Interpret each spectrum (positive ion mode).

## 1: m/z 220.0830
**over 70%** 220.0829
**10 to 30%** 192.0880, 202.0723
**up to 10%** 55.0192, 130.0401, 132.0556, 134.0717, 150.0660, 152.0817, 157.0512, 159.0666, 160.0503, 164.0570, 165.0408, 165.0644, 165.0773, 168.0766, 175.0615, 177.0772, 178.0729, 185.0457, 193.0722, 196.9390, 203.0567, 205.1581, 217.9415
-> [M+H]+ of C9H9N5O2; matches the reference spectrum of CCC(=O)c1cnc2[nH]c(N)nc(=O)c2n1. Stereochemistry is not determined. Retention time: 223 s.
Fragment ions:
130.0401 C7H4N3+
132.0556 C7H6N3+
134.0717 C7H8N3+
150.0660 C7H8N3O+
152.0817 C7H10N3O+
157.0512 C8H5N4+
159.0666 C8H7N4+
160.0503 C8H6N3O+
164.0570 C6H6N5O+ from *c1cnc2[nH]c(N)nc(=O)c2n1
165.0408 C6H5N4O2+
165.0773 C7H9N4O+
175.0615 C8H7N4O+
177.0772 C8H9N4O+
178.0729 C7H8N5O+
185.0457 C9H5N4O+
192.0880 C8H10N5O+
193.0722 C8H9N4O2+
202.0723 C9H8N5O+
203.0567 C9H7N4O2+
220.0829 C9H10N5O2+ precursor

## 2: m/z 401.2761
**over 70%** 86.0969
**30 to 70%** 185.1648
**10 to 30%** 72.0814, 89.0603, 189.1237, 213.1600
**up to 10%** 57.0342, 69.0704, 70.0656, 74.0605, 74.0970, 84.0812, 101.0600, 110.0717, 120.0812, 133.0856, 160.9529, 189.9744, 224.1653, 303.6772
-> C19H37N4O5+; most likely C19H36N4O5 as [M+H]+. No structure assigned. Likely class: Polypeptides. Estimated probability 0.98. Retention time: 228 s.
Fragment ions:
72.0814 C4H10N+
86.0969 C5H12N+
185.1648 C10H21N2O+
189.1237 C8H17N2O3+
213.1600 C11H21N2O2+

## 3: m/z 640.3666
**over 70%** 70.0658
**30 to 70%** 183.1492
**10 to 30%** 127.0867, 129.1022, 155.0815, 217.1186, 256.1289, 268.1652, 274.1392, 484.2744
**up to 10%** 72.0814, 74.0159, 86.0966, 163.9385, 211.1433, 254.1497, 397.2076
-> C29H50N7O9+; most likely C29H49N7O9 as [M+H]+. No structure assigned. Likely class: Polypeptides. Estimated probability 0.95. Retention time: 228 s.
Fragment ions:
70.0658 C4H8N+
72.0814 C4H10N+
86.0966 C5H12N+
127.0867 C6H11N2O+
129.1022 C6H13N2O+
155.0815 C7H11N2O2+
183.1492 C10H19N2O+
217.1186 C9H17N2O4+
254.1497 C12H20N3O3+
256.1289 C11H18N3O4+
274.1392 C9H18N6O4+•
484.2744 C17H38N7O9+

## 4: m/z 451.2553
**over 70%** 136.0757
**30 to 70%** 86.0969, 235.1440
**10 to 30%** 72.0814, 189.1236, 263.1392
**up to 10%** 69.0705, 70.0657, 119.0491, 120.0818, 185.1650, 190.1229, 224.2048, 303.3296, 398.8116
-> C22H35N4O6+; most likely C22H34N4O6 as [M+H]+. No structure assigned. Likely class: Polypeptides. Estimated probability 0.99. Retention time: 233 s.
Fragment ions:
72.0814 C4H10N+
86.0969 C5H12N+
136.0757 C8H10NO+
185.1650 C10H21N2O+
189.1236 C8H17N2O3+
235.1440 C13H19N2O2+
263.1392 C14H19N2O3+

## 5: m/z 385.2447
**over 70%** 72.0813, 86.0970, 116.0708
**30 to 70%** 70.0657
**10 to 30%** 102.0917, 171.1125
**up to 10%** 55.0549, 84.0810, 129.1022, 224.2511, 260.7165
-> C18H33N4O5+; most likely C18H32N4O5 as [M+H]+. No structure assigned. Estimated probability 0.95. Retention time: 235 s.
Fragment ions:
55.0549 C4H7+
70.0657 C4H8N+
72.0813 C4H10N+
84.0810 C5H10N+
86.0970 C5H12N+
102.0917 C5H12NO+
116.0708 C5H10NO2+
129.1022 C6H13N2O+
171.1125 C8H15N2O2+

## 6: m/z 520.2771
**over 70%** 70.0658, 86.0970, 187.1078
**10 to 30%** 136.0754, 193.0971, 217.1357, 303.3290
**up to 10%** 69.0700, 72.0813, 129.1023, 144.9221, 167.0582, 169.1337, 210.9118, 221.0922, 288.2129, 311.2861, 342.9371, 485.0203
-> Ion formula C25H38N5O7+; adduct and structure open. This ion alone may not settle the call. Estimated probability 0.90. Retention time: 235 s.
Fragment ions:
69.0700 C5H9+
70.0658 C4H8N+
72.0813 C4H10N+
86.0970 C5H12N+
129.1023 C6H13N2O+
136.0754 C8H10NO+
169.1337 C9H17N2O+
187.1078 C8H15N2O3+
193.0971 C10H13N2O2+
221.0922 C11H13N2O3+

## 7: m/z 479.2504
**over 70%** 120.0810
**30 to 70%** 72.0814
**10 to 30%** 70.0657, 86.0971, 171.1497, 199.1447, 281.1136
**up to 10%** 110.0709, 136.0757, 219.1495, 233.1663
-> C23H35N4O7+; most likely C23H34N4O7 as [M+H]+. No structure assigned. Likely class: Polypeptides. Estimated probability 0.92. Retention time: 237 s.
Possible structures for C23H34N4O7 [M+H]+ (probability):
CC(C)C(NC(=O)C(NC(=O)C(CC(=O)O)NC(=O)C(N)Cc1ccccc1)C(C)C)C(=O)O (in silico), p=0.13
something else, p=0.87
Fragment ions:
70.0657 C4H8N+
72.0814 C4H10N+
86.0971 C5H12N+
120.0810 C8H10N+
136.0757 C8H10NO+
171.1497 C9H19N2O+
199.1447 C10H19N2O2+
219.1495 C13H19N2O+
233.1663 C14H21N2O+
281.1136 C13H17N2O5+

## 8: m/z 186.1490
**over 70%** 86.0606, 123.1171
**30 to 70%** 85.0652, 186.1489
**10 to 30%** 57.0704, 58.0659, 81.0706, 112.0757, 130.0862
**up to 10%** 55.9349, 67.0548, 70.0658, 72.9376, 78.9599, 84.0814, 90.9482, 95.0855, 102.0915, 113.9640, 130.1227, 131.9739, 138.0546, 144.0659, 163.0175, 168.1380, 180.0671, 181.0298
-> Ion formula C10H20NO2+; adduct and structure open. Estimated probability 1.00. Retention time: 238 s.
Fragment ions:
57.0704 C4H9+
58.0659 C3H8N+
67.0548 C5H7+
70.0658 C4H8N+
81.0706 C6H9+
84.0814 C5H10N+
85.0652 C5H9O+
86.0606 C4H8NO+
112.0757 C6H10NO+
123.1171 C9H15+
130.0862 C6H12NO2+
130.1227 C7H16NO+
168.1380 C10H18NO+
186.1489 C10H20NO2+ precursor

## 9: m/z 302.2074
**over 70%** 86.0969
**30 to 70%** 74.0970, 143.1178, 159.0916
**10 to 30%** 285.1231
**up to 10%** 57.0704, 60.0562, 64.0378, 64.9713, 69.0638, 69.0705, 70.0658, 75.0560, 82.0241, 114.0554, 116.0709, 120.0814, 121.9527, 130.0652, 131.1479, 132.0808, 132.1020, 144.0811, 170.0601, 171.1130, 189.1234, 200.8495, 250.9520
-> C14H28N3O4+; most likely C14H27N3O4 as [M+H]+. No structure assigned. Estimated probability 0.97. Retention time: 239 s.
Possible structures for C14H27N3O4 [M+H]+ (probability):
CC(C)CC(N)C(=O)NCC(=O)NC(CC(C)C)C(=O)O, p=0.13
Leu-Gly-Ile, CCC(C)C(NC(=O)CNC(=O)C(N)CC(C)C)C(=O)O, p=0.08
Ile-Gly-Leu, CCC(C)C(N)C(=O)NCC(=O)NC(CC(C)C)C(=O)O, p=0.07
Ile-Gly-Ile, CCC(C)C(N)C(=O)NCC(=O)NC(C(=O)O)C(C)CC, p=0.05
something else, p=0.67
Fragment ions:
69.0705 C5H9+
70.0658 C4H8N+
74.0970 C4H12N+
75.0560 C2H7N2O+
86.0969 C5H12N+
114.0554 C5H8NO2+
116.0709 C5H10NO2+
132.0808 C9H10N+
132.1020 C6H14NO2+
143.1178 C7H15N2O+
144.0811 C10H10N+
159.0916 C10H11N2+
171.1130 C8H15N2O2+
189.1234 C8H17N2O3+

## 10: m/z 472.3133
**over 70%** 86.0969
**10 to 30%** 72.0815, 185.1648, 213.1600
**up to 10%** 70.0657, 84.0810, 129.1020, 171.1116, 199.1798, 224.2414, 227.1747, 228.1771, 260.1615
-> C22H42N5O6+; most likely C22H41N5O6 as [M+H]+. No structure assigned. Estimated probability 0.95. Retention time: 240 s.
Fragment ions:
70.0657 C4H8N+
72.0815 C4H10N+
86.0969 C5H12N+
129.1020 C6H13N2O+
185.1648 C10H21N2O+
213.1600 C11H21N2O2+
260.1615 C11H22N3O4+

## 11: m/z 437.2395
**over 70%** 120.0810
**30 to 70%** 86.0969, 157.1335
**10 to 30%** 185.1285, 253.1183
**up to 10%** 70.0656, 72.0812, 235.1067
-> C21H33N4O6+; most likely C21H32N4O6 as [M+H]+. No structure assigned. Likely class: Polypeptides. Estimated probability 0.99. Retention time: 243 s.
Fragment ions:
86.0969 C5H12N+
120.0810 C8H10N+
157.1335 C8H17N2O+
185.1285 C9H17N2O2+
253.1183 C12H17N2O4+

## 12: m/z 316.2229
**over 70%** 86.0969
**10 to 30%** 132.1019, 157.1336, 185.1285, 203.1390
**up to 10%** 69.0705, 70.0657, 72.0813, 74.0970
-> C15H30N3O4+; most likely C15H29N3O4 as [M+H]+. No structure assigned. Estimated probability 1.00. Retention time: 244 s.
Possible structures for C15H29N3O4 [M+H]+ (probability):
Leu-Ala-Leu, CC(C)CC(N)C(=O)NC(C)C(=O)NC(CC(C)C)C(=O)O, p=0.13
something else, p=0.87
Fragment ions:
69.0705 C5H9+
86.0969 C5H12N+
132.1019 C6H14NO2+
157.1336 C8H17N2O+
185.1285 C9H17N2O2+
203.1390 C9H19N2O3+

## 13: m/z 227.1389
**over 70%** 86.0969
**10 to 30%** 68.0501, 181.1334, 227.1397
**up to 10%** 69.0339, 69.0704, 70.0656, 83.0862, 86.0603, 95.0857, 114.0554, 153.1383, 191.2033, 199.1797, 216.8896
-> C11H19N2O3+; most likely C11H18N2O3 as [M+H]+. No structure assigned. Likely class: Carboxylic acids and derivatives. Estimated probability 0.92. Retention time: 244 s.
Possible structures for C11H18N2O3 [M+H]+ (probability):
CC(C)CC1NC(=O)C2C(O)CCN2C1=O, p=0.06
CCC(C)C1NC(=O)C2C(O)CCN2C1=O, p=0.06
CC(C)CC1N=C(O)C2CCC(O)N2C1=O, p=0.05
Staphyloamide A, CCC(C)C1NC(=O)C2(O)CCCN2C1=O, p=0.04
something else, p=0.79
Fragment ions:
68.0501 C4H6N+
86.0969 C5H12N+
114.0554 C5H8NO2+
153.1383 C9H17N2+
181.1334 C10H17N2O+
227.1397 C11H19N2O3+ precursor

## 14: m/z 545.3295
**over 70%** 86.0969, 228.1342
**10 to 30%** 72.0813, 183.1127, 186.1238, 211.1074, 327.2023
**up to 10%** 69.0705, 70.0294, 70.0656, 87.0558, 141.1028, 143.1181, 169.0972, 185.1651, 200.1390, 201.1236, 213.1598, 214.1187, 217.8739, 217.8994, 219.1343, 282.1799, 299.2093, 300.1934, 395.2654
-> C24H45N6O8+; most likely C24H44N6O8 as [M+H]+. No structure assigned. Estimated probability 0.99. Retention time: 244 s.
Fragment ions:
72.0813 C4H10N+
86.0969 C5H12N+
183.1127 C9H15N2O2+
185.1651 C10H21N2O+
186.1238 C8H16N3O2+
200.1390 C9H18N3O2+
211.1074 C10H15N2O3+
213.1598 C11H21N2O2+
214.1187 C9H16N3O3+
228.1342 C10H18N3O3+
327.2023 C14H31O8+

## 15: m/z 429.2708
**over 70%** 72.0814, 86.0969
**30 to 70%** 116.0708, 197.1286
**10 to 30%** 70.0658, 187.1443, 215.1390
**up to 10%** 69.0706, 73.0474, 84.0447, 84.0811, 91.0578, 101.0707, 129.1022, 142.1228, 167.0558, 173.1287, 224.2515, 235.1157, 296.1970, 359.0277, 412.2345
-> Ion formula C20H37N4O6+; adduct and structure open. Estimated probability 0.97. Retention time: 244 s.
Fragment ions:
70.0658 C4H8N+
72.0814 C4H10N+
84.0447 C4H6NO+
86.0969 C5H12N+
116.0708 C5H10NO2+
129.1022 C6H13N2O+
142.1228 C8H16NO+
173.1287 C8H17N2O2+
187.1443 C9H19N2O2+
197.1286 C10H17N2O2+
215.1390 C10H19N2O3+
296.1970 C15H26N3O3+

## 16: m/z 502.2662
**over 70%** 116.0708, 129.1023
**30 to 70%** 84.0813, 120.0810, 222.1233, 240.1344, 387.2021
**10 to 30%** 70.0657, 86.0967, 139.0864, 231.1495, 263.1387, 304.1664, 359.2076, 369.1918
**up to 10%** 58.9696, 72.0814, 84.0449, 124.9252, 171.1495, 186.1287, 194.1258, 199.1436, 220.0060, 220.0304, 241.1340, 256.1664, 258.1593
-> C25H36N5O6+; most likely C25H35N5O6 as [M+H]+. No structure assigned. Estimated probability 0.95. Retention time: 245 s.
Possible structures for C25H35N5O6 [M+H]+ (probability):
NCCCCC(NC(=O)C1CCC(=O)N1)C(=O)NC(Cc1ccccc1)C(=O)N1CCCC1C(=O)O (in silico), p=0.20
something else, p=0.80
Fragment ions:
70.0657 C4H8N+
72.0814 C4H10N+
84.0449 C4H6NO+
84.0813 C5H10N+
86.0967 C5H12N+
116.0708 C5H10NO2+
120.0810 C8H10N+
129.1023 C6H13N2O+
139.0864 C7H11N2O+
171.1495 C9H19N2O+
186.1287 C13H16N+
194.1258 C5H16N5O3+
222.1233 C11H16N3O2+
231.1495 C14H19N2O+
240.1344 C11H18N3O3+
241.1340 C15H17N2O+
263.1387 C14H19N2O3+
304.1664 C16H22N3O3+
359.2076 C19H27N4O3+
369.1918 C20H25N4O3+

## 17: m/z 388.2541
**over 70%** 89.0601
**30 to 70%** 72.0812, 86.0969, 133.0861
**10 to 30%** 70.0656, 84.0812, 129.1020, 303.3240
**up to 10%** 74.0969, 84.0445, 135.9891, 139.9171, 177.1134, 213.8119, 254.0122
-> Ion formula C16H38NO9+; adduct and structure open. Likely class: Organooxygen compounds. Estimated probability 0.99. Retention time: 246 s.
Fragment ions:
89.0601 C4H9O2+
133.0861 C6H13O3+
177.1134 C8H17O4+

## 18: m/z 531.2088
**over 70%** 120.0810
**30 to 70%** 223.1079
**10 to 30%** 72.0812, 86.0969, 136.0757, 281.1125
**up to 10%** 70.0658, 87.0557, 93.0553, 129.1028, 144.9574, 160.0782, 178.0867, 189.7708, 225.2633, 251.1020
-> Ion formula C25H31N4O9+; adduct and structure open. Likely class: Polypeptides. Estimated probability 0.98. Retention time: 247 s.
Fragment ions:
70.0658 C4H8N+
72.0812 C4H10N+
86.0969 C5H12N+
87.0557 C3H7N2O+
93.0553 C3H9O3+
120.0810 C8H10N+
136.0757 C8H10NO+
178.0867 C10H12NO2+
223.1079 C11H15N2O3+

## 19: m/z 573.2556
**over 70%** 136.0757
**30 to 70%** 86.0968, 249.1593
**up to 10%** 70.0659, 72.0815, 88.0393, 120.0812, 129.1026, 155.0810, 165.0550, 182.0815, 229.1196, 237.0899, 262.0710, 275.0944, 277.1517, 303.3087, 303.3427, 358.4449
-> Ion formula C28H37N4O9+; adduct and structure open. Likely class: Polypeptides. Estimated probability 1.00. Retention time: 247 s.
Fragment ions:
70.0659 C4H8N+
72.0815 C4H10N+
86.0968 C5H12N+
120.0812 C8H10N+
136.0757 C8H10NO+
182.0815 C9H12NO3+

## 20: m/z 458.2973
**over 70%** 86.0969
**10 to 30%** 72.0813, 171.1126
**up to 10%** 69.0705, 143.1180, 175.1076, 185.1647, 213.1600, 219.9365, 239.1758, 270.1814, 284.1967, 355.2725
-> C21H40N5O6+; most likely C21H39N5O6 as [M+H]+. No structure assigned. Estimated probability 0.99. Retention time: 248 s.
Fragment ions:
72.0813 C4H10N+
86.0969 C5H12N+
143.1180 C7H15N2O+
171.1126 C8H15N2O2+
175.1076 C7H15N2O3+
185.1647 C10H21N2O+
284.1967 C14H26N3O3+

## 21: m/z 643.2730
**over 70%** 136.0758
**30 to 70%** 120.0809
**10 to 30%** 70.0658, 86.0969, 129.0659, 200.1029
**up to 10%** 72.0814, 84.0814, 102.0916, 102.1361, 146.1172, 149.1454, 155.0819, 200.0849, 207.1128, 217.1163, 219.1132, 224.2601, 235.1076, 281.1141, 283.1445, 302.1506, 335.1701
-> Ion formula C30H39N6O10+; adduct and structure open. Estimated probability 0.99. Retention time: 249 s.
Fragment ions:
70.0658 C4H8N+
72.0814 C4H10N+
84.0814 C5H10N+
86.0969 C5H12N+
102.0916 C5H12NO+
120.0809 C8H10N+
129.0659 C5H9N2O2+
136.0758 C8H10NO+
146.1172 C7H16NO2+
155.0819 C7H11N2O2+
200.1029 C8H14N3O3+
207.1128 C11H15N2O2+
219.1132 C12H15N2O2+
235.1076 C12H15N2O3+
281.1141 C13H17N2O5+
283.1445 C17H19N2O2+
302.1506 C16H20N3O3+
335.1701 C15H27O8+

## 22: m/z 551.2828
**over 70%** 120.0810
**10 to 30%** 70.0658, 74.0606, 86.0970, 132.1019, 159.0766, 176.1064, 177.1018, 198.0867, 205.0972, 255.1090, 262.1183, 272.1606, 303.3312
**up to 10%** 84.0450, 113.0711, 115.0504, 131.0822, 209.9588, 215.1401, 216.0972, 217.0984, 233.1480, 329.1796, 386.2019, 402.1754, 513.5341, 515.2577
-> C25H39N6O8+; most likely C25H38N6O8 as [M+H]+. No structure assigned. Likely class: Polypeptides. Estimated probability 0.97. Retention time: 252 s.
Possible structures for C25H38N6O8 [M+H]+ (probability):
CC(C)CC(NC(=O)C(NC(=O)CNC(=O)CNC(=O)CNC(=O)C(N)Cc1ccccc1)C(C)O)C(=O)O (in silico), p=0.15
something else, p=0.85
Fragment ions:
70.0658 C4H8N+
74.0606 C3H8NO+
84.0450 C4H6NO+
86.0970 C5H12N+
113.0711 C5H9N2O+
115.0504 C4H7N2O2+
120.0810 C8H10N+
131.0822 C5H11N2O2+
132.1019 C6H14NO2+
159.0766 C6H11N2O3+
176.1064 C9H12N4+•
177.1018 C10H13N2O+
198.0867 C6H10N6O2+•
205.0972 C11H13N2O2+
215.1401 C10H19N2O3+
217.0984 C12H13N2O2+
262.1183 C13H16N3O3+
272.1606 C12H22N3O4+
329.1796 C9H25N6O7+

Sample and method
Organism: Tolypothrix tenuis SAG 94.79
Instrument: Q Exactive HF
This injection: setting: shaking flask culture; material: culture supernatant; extract: solid phase extraction
Study: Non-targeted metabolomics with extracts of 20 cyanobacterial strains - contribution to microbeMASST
